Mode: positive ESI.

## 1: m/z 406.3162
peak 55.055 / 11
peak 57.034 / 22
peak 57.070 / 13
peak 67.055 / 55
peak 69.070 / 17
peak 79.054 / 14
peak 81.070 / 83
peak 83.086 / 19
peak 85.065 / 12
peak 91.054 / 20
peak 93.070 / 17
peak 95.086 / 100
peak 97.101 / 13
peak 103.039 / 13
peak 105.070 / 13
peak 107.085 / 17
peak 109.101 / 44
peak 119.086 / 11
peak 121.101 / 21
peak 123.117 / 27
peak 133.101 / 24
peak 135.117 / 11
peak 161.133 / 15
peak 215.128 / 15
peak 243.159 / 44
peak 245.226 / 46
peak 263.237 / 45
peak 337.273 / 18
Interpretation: C21H44NO6+; most likely C21H40O6 as [M+NH4]+. No structure assigned. Retention time: 4.1 min.
Peaks: m/z 263.237 C18H31O+; m/z 245.226 C18H29+; m/z 215.128 C11H19O4+; m/z 161.133 C12H17+; m/z 135.117 C10H15+; m/z 133.101 C10H13+; m/z 123.117 C9H15+; m/z 121.101 C9H13+; m/z 119.086 C9H11+; m/z 109.101 C8H13+; m/z 107.085 C8H11+; m/z 105.070 C8H9+; m/z 103.039 C4H7O3+; m/z 97.101 C7H13+; m/z 95.086 C7H11+; m/z 93.070 C7H9+; m/z 91.054 C7H7+; m/z 85.065 C5H9O+; m/z 83.086 C6H11+; m/z 81.070 C6H9+; m/z 79.054 C6H7+; m/z 69.070 C5H9+; m/z 67.055 C5H7+; m/z 57.070 C4H9+; m/z 57.034 C3H5O+; m/z 55.055 C4H7+

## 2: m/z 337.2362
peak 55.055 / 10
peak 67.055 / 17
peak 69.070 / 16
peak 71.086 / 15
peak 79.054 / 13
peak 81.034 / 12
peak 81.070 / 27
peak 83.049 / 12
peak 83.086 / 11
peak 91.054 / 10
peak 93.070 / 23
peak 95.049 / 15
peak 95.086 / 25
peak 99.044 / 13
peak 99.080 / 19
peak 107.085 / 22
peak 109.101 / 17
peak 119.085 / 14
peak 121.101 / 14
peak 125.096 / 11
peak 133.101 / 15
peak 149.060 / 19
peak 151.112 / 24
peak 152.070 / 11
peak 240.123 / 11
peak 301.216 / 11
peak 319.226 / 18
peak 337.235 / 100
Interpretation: Level 3: related to FA 18:3;O, with +C2H2O (+42.0106 Da). 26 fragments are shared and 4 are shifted. That gives C20H32O4 ([M+H]+). The link is tentative. Retention time: 3.5 min.
Peaks: m/z 337.235 C20H33O4+ (precursor); m/z 319.226 C20H31O3+; m/z 301.216 C20H29O2+; m/z 151.112 C10H15O+; m/z 133.101 C10H13+; m/z 125.096 C8H13O+; m/z 121.101 C9H13+; m/z 119.085 C9H11+; m/z 109.101 C8H13+; m/z 107.085 C8H11+; m/z 99.080 C6H11O+; m/z 95.086 C7H11+; m/z 95.049 C6H7O+; m/z 93.070 C7H9+; m/z 91.054 C7H7+; m/z 83.086 C6H11+; m/z 83.049 C5H7O+; m/z 81.070 C6H9+; m/z 81.034 C5H5O+; m/z 79.054 C6H7+; m/z 71.086 C5H11+; m/z 69.070 C5H9+; m/z 67.055 C5H7+; m/z 55.055 C4H7+

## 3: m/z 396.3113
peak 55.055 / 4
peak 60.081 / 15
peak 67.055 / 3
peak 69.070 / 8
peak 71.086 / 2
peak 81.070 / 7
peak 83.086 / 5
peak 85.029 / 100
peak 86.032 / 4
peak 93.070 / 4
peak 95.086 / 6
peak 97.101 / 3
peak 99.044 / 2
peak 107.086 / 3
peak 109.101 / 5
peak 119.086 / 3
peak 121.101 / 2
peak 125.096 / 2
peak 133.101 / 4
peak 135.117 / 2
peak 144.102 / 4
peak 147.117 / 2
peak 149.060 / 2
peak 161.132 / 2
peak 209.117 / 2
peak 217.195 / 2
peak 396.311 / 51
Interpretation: Composition C23H42NO4+; not identified further. Likely class: Fatty Acyls. Retention time: 3.8 min.
Peaks: m/z 396.311 C23H42NO4+ (precursor); m/z 133.101 C10H13+; m/z 109.101 C8H13+; m/z 95.086 C7H11+; m/z 85.029 C4H5O2+; m/z 83.086 C6H11+; m/z 81.070 C6H9+; m/z 69.070 C5H9+; m/z 60.081 C3H10N+; m/z 55.055 C4H7+

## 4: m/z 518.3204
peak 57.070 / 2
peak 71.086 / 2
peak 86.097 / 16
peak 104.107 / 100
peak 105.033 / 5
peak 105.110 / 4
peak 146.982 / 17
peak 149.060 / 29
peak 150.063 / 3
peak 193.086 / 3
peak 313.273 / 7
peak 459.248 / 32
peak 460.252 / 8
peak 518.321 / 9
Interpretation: C24H50NO7P, seen as [M+Na]+: LPC 16:0. Retention time: 4.1 min.
Peaks: m/z 518.321 C24H50NNaO7P+ (precursor); m/z 459.248 C21H41NaO7P+; m/z 313.273 C19H37O3+; m/z 146.982 C2H5NaO4P+; m/z 104.107 C5H14NO+; m/z 86.097 C5H12N+; m/z 71.086 C5H11+; m/z 57.070 C4H9+

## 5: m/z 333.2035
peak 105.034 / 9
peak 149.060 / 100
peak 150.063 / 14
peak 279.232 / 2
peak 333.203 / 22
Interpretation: Composition C18H30NaO4+; not identified further. This ion alone may not settle the call. Retention time: 4.0 min.
Peaks: m/z 333.203 C18H30NaO4+ (precursor); m/z 149.060 C9H9O2+; m/z 105.034 C7H5O+

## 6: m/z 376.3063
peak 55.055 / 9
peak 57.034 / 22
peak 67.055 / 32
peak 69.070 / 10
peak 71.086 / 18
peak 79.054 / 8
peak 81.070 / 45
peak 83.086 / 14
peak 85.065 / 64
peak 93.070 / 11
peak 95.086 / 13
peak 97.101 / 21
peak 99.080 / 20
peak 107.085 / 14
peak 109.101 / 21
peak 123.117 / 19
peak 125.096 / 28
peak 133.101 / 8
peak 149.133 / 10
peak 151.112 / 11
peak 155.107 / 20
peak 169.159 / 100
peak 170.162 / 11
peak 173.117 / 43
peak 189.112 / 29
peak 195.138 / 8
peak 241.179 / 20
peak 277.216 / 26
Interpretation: C20H42NO5+; most likely C20H38O5 as [M+NH4]+. No structure assigned. Likely class: Fatty Acyls. Retention time: 3.5 min.
Peaks: m/z 277.216 C18H29O2+; m/z 195.138 C12H19O2+; m/z 189.112 C9H17O4+; m/z 173.117 C9H17O3+; m/z 169.159 C11H21O+; m/z 155.107 C9H15O2+; m/z 151.112 C10H15O+; m/z 149.133 C11H17+; m/z 133.101 C10H13+; m/z 125.096 C8H13O+; m/z 123.117 C9H15+; m/z 109.101 C8H13+; m/z 107.085 C8H11+; m/z 99.080 C6H11O+; m/z 97.101 C7H13+; m/z 95.086 C7H11+; m/z 93.070 C7H9+; m/z 85.065 C5H9O+; m/z 83.086 C6H11+; m/z 81.070 C6H9+; m/z 79.054 C6H7+; m/z 71.086 C5H11+; m/z 69.070 C5H9+; m/z 67.055 C5H7+; m/z 57.034 C3H5O+; m/z 55.055 C4H7+

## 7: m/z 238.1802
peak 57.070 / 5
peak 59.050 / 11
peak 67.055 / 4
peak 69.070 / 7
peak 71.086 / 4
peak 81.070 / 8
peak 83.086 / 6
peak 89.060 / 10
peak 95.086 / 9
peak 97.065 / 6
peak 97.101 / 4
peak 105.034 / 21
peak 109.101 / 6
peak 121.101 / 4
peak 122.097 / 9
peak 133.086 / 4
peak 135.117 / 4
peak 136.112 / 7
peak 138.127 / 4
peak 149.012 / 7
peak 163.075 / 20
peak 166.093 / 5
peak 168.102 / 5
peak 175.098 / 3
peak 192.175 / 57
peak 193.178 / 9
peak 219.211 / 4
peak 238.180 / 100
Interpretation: C14H24NO2+; most likely C14H23NO2 as [M+H]+. No structure assigned. Retention time: 4.1 min.
Peaks: m/z 238.180 C14H24NO2+ (precursor); m/z 192.175 C13H22N+; m/z 168.102 C9H14NO2+; m/z 138.127 C9H16N+; m/z 136.112 C9H14N+; m/z 135.117 C10H15+; m/z 122.097 C8H12N+; m/z 121.101 C9H13+; m/z 109.101 C8H13+; m/z 105.034 C7H5O+; m/z 97.101 C7H13+; m/z 97.065 C6H9O+; m/z 95.086 C7H11+; m/z 83.086 C6H11+; m/z 81.070 C6H9+; m/z 71.086 C5H11+; m/z 69.070 C5H9+; m/z 67.055 C5H7+; m/z 59.050 C3H7O+; m/z 57.070 C4H9+

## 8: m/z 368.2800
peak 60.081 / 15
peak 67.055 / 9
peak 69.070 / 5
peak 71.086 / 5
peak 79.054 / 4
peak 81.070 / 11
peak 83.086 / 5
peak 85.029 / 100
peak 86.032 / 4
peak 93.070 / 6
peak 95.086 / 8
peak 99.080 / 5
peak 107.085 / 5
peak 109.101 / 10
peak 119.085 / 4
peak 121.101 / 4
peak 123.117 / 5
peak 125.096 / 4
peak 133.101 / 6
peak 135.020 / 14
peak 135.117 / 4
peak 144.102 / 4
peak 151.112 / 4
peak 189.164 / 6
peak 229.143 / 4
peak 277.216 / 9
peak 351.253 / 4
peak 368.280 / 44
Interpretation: Composition C21H38NO4+; not identified further. Likely class: Fatty Acyls. Retention time: 3.5 min.
Peaks: m/z 368.280 C21H38NO4+ (precursor); m/z 351.253 C21H35O4+; m/z 277.216 C18H29O2+; m/z 229.143 C12H21O4+; m/z 189.164 C14H21+; m/z 151.112 C10H15O+; m/z 133.101 C10H13+; m/z 123.117 C9H15+; m/z 121.101 C9H13+; m/z 119.085 C9H11+; m/z 109.101 C8H13+; m/z 107.085 C8H11+; m/z 99.080 C6H11O+; m/z 95.086 C7H11+; m/z 93.070 C7H9+; m/z 85.029 C4H5O2+; m/z 83.086 C6H11+; m/z 81.070 C6H9+; m/z 71.086 C5H11+; m/z 69.070 C5H9+; m/z 67.055 C5H7+; m/z 60.081 C3H10N+

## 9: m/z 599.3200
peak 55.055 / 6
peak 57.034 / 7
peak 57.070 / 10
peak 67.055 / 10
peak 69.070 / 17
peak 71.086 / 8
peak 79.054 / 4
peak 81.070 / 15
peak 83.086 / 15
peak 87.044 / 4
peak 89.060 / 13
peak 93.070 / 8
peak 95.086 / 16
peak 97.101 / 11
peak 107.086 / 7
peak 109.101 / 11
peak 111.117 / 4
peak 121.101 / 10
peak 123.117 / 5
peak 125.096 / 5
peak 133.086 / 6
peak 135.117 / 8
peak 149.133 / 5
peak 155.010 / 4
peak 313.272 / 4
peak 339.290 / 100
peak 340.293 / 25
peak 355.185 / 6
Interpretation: [M+H]+ of LPI 18:1, C27H51O12P. Retention time: 4.1 min.
Peaks: m/z 339.290 C21H39O3+; m/z 313.272 C19H37O3+; m/z 149.133 C11H17+; m/z 135.117 C10H15+; m/z 133.086 C6H13O3+; m/z 125.096 C8H13O+; m/z 123.117 C9H15+; m/z 121.101 C9H13+; m/z 109.101 C8H13+; m/z 107.086 C8H11+; m/z 97.101 C7H13+; m/z 95.086 C7H11+; m/z 93.070 C7H9+; m/z 89.060 C4H9O2+; m/z 83.086 C6H11+; m/z 81.070 C6H9+; m/z 79.054 C6H7+; m/z 71.086 C5H11+; m/z 69.070 C5H9+; m/z 67.055 C5H7+; m/z 57.070 C4H9+; m/z 57.034 C3H5O+; m/z 55.055 C4H7+

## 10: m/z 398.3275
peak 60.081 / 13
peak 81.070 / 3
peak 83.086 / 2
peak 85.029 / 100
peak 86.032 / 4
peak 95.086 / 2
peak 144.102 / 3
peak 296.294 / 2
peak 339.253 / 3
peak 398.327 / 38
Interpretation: CAR 16:1, C23H43NO4, [M+H]+; acylcarnitine by its class-specific fragments. Double-bond position and branching are not determined. Retention time: 4.0 min.
Peaks: m/z 398.327 C23H44NO4+ (precursor); m/z 85.029 C4H5O2+; m/z 60.081 C3H10N+

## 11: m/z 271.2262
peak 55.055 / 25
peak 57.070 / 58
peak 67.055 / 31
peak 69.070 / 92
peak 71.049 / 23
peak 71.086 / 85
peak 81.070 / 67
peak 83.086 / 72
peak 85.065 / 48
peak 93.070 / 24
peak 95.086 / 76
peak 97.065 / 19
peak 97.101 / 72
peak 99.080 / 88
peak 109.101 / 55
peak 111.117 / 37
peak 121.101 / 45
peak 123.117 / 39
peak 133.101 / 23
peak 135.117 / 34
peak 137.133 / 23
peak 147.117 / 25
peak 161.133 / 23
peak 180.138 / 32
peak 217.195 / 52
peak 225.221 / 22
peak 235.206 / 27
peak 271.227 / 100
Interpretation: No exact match. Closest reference: FA 14:1 ([M+H]+ 227.2006), shifted by +44.0262 (+C2H4O). 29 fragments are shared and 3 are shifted. Ion C16H31O3+, neutral C16H30O3. The link is tentative. Retention time: 4.2 min.
Peaks: m/z 271.227 C16H31O3+ (precursor); m/z 235.206 C16H27O+; m/z 137.133 C10H17+; m/z 135.117 C10H15+; m/z 123.117 C9H15+; m/z 121.101 C9H13+; m/z 111.117 C8H15+; m/z 109.101 C8H13+; m/z 99.080 C6H11O+; m/z 97.101 C7H13+; m/z 97.065 C6H9O+; m/z 95.086 C7H11+; m/z 93.070 C7H9+; m/z 85.065 C5H9O+; m/z 83.086 C6H11+; m/z 81.070 C6H9+; m/z 71.086 C5H11+; m/z 71.049 C4H7O+; m/z 69.070 C5H9+; m/z 67.055 C5H7+; m/z 57.070 C4H9+; m/z 55.055 C4H7+

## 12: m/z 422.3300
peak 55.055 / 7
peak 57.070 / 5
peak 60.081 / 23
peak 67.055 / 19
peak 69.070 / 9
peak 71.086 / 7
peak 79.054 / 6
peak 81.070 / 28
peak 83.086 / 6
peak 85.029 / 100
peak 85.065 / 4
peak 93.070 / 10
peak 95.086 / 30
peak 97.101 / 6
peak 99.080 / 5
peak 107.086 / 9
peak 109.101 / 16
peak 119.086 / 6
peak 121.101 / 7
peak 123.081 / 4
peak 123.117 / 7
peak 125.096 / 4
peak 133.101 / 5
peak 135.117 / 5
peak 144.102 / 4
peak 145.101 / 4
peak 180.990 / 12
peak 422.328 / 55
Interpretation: Composition C25H44NO4+; not identified further. Retention time: 4.0 min.
Peaks: m/z 422.328 C25H44NO4+ (precursor); m/z 144.102 C7H14NO2+; m/z 135.117 C10H15+; m/z 133.101 C10H13+; m/z 125.096 C8H13O+; m/z 123.117 C9H15+; m/z 121.101 C9H13+; m/z 119.086 C9H11+; m/z 109.101 C8H13+; m/z 107.086 C8H11+; m/z 99.080 C6H11O+; m/z 97.101 C7H13+; m/z 95.086 C7H11+; m/z 93.070 C7H9+; m/z 85.029 C4H5O2+; m/z 83.086 C6H11+; m/z 81.070 C6H9+; m/z 79.054 C6H7+; m/z 71.086 C5H11+; m/z 69.070 C5H9+; m/z 67.055 C5H7+; m/z 60.081 C3H10N+; m/z 57.070 C4H9+; m/z 55.055 C4H7+

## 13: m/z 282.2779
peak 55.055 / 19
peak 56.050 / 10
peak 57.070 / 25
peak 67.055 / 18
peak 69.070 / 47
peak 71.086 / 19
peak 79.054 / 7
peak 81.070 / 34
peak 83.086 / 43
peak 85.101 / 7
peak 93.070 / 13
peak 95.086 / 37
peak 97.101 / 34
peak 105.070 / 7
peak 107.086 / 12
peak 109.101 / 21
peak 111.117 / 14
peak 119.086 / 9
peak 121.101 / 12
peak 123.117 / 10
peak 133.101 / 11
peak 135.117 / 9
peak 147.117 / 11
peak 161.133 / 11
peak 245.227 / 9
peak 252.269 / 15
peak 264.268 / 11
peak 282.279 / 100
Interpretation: Composition C18H36NO+; not identified further. Retention time: 3.8 min.
Peaks: m/z 282.279 C18H36NO+ (precursor); m/z 264.268 C18H34N+; m/z 252.269 C17H34N+; m/z 147.117 C11H15+; m/z 135.117 C10H15+; m/z 133.101 C10H13+; m/z 123.117 C9H15+; m/z 121.101 C9H13+; m/z 119.086 C9H11+; m/z 111.117 C8H15+; m/z 109.101 C8H13+; m/z 107.086 C8H11+; m/z 105.070 C8H9+; m/z 97.101 C7H13+; m/z 95.086 C7H11+; m/z 93.070 C7H9+; m/z 85.101 C6H13+; m/z 83.086 C6H11+; m/z 81.070 C6H9+; m/z 79.054 C6H7+; m/z 71.086 C5H11+; m/z 69.070 C5H9+; m/z 67.055 C5H7+; m/z 57.070 C4H9+; m/z 56.050 C3H6N+; m/z 55.055 C4H7+

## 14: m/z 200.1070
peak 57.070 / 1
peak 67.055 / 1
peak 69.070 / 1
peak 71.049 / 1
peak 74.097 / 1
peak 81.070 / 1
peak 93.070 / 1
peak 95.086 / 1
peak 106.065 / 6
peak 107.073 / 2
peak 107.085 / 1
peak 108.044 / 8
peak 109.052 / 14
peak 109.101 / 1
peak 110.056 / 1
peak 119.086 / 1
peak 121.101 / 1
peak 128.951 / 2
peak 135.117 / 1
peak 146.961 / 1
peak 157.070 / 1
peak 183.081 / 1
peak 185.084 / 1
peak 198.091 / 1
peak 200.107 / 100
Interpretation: C13H14NO+; most likely C13H13NO as [M+H]+. No structure assigned. Likely class: Benzene and substituted derivatives. Retention time: 3.3 min.
Chance of each structure for C13H13NO [M+H]+: p-(p-Toluidino)phenol, Cc1ccc(Nc2ccc(O)cc2)cc1 16%; 4-(2-methylanilino)phenol, Cc1ccccc1Nc1ccc(O)cc1 3%; not listed 81%
Peaks: m/z 200.107 C13H14NO+ (precursor); m/z 109.052 C6H7NO+•; m/z 108.044 C6H6NO+; m/z 107.073 C7H9N+•; m/z 106.065 C7H8N+; m/z 95.086 C7H11+; m/z 93.070 C7H9+; m/z 81.070 C6H9+; m/z 69.070 C5H9+; m/z 67.055 C5H7+; m/z 57.070 C4H9+

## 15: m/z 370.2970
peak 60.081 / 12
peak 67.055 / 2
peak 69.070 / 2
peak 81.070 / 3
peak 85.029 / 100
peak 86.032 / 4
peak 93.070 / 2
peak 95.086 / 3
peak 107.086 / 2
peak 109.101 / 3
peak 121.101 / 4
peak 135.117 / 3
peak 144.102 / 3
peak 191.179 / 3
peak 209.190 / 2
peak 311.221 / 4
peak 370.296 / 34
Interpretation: [M+H]+ of CAR 14:1, C21H39NO4 (rule-based lipid annotation). The chain is known only by its carbons and double bonds. Retention time: 3.7 min.
Peaks: m/z 370.296 C21H40NO4+ (precursor); m/z 311.221 C18H31O4+; m/z 85.029 C4H5O2+; m/z 60.081 C3H10N+

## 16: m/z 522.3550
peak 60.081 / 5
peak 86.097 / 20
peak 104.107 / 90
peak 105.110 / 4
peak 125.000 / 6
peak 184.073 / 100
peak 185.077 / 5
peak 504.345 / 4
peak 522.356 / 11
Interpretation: LPC 18:1, C26H52NO7P, [M+H]+; lysophosphatidylcholine by its class-specific fragments. Retention time: 4.2 min.
Peaks: m/z 522.356 C26H53NO7P+ (precursor); m/z 184.073 C5H15NO4P+; m/z 125.000 C2H6O4P+; m/z 104.107 C5H14NO+; m/z 86.097 C5H12N+; m/z 60.081 C3H10N+

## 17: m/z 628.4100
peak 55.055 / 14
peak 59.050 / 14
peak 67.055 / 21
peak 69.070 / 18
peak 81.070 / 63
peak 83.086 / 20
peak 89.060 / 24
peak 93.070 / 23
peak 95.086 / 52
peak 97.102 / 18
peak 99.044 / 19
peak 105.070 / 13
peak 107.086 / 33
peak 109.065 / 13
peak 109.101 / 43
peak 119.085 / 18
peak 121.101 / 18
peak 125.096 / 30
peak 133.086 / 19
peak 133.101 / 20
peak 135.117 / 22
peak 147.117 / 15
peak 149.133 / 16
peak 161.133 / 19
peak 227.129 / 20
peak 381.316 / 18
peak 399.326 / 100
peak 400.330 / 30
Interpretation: C33H58NO10+; most likely C33H54O10 as [M+NH4]+. No structure assigned. Likely class: Steroids and steroid derivatives. Retention time: 3.5 min.
Peaks: m/z 399.326 C27H43O2+; m/z 227.129 C12H19O4+; m/z 161.133 C12H17+; m/z 149.133 C11H17+; m/z 147.117 C11H15+; m/z 135.117 C10H15+; m/z 133.101 C10H13+; m/z 133.086 C6H13O3+; m/z 125.096 C8H13O+; m/z 121.101 C9H13+; m/z 119.085 C9H11+; m/z 109.101 C8H13+; m/z 109.065 C7H9O+; m/z 107.086 C8H11+; m/z 105.070 C8H9+; m/z 99.044 C5H7O2+; m/z 97.102 C7H13+; m/z 95.086 C7H11+; m/z 93.070 C7H9+; m/z 89.060 C4H9O2+; m/z 83.086 C6H11+; m/z 81.070 C6H9+; m/z 69.070 C5H9+; m/z 67.055 C5H7+; m/z 59.050 C3H7O+; m/z 55.055 C4H7+

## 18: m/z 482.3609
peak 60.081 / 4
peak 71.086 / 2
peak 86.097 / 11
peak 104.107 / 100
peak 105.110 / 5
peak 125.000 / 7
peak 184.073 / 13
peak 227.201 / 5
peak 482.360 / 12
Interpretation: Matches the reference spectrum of LPC O-16:0: C24H52NO6P, ion [M+H]+. (ether lysophosphatidylcholine). Retention time: 4.2 min.
Peaks: m/z 482.360 C24H53NO6P+ (precursor); m/z 184.073 C5H15NO4P+; m/z 125.000 C2H6O4P+; m/z 104.107 C5H14NO+; m/z 86.097 C5H12N+; m/z 71.086 C5H11+; m/z 60.081 C3H10N+

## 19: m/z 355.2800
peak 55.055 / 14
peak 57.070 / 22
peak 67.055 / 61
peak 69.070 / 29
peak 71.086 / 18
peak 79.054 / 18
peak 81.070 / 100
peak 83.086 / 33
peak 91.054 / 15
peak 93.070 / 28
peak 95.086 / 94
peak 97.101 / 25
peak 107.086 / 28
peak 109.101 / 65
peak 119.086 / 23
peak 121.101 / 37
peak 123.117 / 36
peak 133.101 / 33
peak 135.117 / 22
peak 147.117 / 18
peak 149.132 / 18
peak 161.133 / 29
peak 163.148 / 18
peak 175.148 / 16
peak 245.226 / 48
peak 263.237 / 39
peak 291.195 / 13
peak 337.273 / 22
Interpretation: Formula C19H40O4 ([M+Na]+), rings plus double bonds: 0. No structure assigned. Retention time: 4.1 min.
Peaks: m/z 337.273 C19H38NaO3+; m/z 263.237 C18H31O+; m/z 245.226 C18H29+; m/z 175.148 C13H19+; m/z 163.148 C12H19+; m/z 161.133 C12H17+; m/z 149.132 C11H17+; m/z 147.117 C11H15+; m/z 135.117 C10H15+; m/z 133.101 C10H13+; m/z 123.117 C9H15+; m/z 121.101 C9H13+; m/z 119.086 C9H11+; m/z 109.101 C8H13+; m/z 107.086 C8H11+; m/z 97.101 C7H13+; m/z 95.086 C7H11+; m/z 93.070 C7H9+; m/z 91.054 C7H7+; m/z 83.086 C6H11+; m/z 81.070 C6H9+; m/z 79.054 C6H7+; m/z 71.086 C5H11+; m/z 69.070 C5H9+; m/z 67.055 C5H7+; m/z 57.070 C4H9+; m/z 55.055 C4H7+

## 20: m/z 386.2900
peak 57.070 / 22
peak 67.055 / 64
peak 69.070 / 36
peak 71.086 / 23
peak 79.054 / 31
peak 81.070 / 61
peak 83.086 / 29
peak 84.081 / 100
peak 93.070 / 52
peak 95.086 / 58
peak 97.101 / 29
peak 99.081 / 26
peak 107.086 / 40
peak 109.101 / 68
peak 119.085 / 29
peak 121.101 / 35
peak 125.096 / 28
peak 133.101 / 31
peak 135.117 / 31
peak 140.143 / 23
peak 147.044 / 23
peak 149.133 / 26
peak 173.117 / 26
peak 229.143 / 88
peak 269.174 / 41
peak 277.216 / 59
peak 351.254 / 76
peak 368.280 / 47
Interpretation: Composition C21H40NO5+; not identified further. Retention time: 4.0 min.
Peaks: m/z 368.280 C21H38NO4+; m/z 351.254 C21H35O4+; m/z 277.216 C18H29O2+; m/z 269.174 C15H25O4+; m/z 229.143 C12H21O4+; m/z 173.117 C9H17O3+; m/z 149.133 C11H17+; m/z 147.044 C9H7O2+; m/z 140.143 C9H18N+; m/z 135.117 C10H15+; m/z 133.101 C10H13+; m/z 125.096 C8H13O+; m/z 121.101 C9H13+; m/z 119.085 C9H11+; m/z 109.101 C8H13+; m/z 107.086 C8H11+; m/z 99.081 C6H11O+; m/z 97.101 C7H13+; m/z 95.086 C7H11+; m/z 93.070 C7H9+; m/z 84.081 C5H10N+; m/z 83.086 C6H11+; m/z 81.070 C6H9+; m/z 79.054 C6H7+; m/z 71.086 C5H11+; m/z 69.070 C5H9+; m/z 67.055 C5H7+; m/z 57.070 C4H9+

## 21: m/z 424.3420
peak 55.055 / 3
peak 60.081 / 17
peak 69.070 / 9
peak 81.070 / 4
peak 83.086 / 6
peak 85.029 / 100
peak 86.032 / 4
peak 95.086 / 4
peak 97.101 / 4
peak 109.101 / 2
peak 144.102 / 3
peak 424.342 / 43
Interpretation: Composition C25H46NO4+; not identified further. Likely class: Fatty Acyls. Retention time: 4.2 min.
Peaks: m/z 424.342 C25H46NO4+ (precursor); m/z 97.101 C7H13+; m/z 85.029 C4H5O2+; m/z 83.086 C6H11+; m/z 69.070 C5H9+; m/z 60.081 C3H10N+

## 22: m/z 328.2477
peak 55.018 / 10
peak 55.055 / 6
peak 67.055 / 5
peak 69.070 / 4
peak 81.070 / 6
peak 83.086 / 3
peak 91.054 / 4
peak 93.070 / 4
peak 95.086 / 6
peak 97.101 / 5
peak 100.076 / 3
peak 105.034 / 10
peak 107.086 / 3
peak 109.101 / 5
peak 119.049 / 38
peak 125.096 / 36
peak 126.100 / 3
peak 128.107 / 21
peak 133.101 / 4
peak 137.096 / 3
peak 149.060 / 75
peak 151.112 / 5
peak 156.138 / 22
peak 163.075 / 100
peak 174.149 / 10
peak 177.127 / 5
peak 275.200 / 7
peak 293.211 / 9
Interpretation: Composition C18H34NO4+; not identified further. Retention time: 4.1 min.
Peaks: m/z 293.211 C18H29O3+; m/z 275.200 C18H27O2+; m/z 177.127 C12H17O+; m/z 174.149 C9H20NO2+; m/z 163.075 C10H11O2+; m/z 156.138 C9H18NO+; m/z 151.112 C10H15O+; m/z 149.060 C9H9O2+; m/z 125.096 C8H13O+; m/z 119.049 C8H7O+; m/z 109.101 C8H13+; m/z 105.034 C7H5O+; m/z 97.101 C7H13+; m/z 95.086 C7H11+; m/z 93.070 C7H9+; m/z 81.070 C6H9+; m/z 69.070 C5H9+; m/z 67.055 C5H7+; m/z 55.055 C4H7+; m/z 55.018 C3H3O+

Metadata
Species: Homo sapiens
Mass spectrometer: Q Exactive
Run details: time: day 5; material: feces; extract: ethanol-water (9:1); method: C18 reverse phase, positive ESI, Q Exactive
Repository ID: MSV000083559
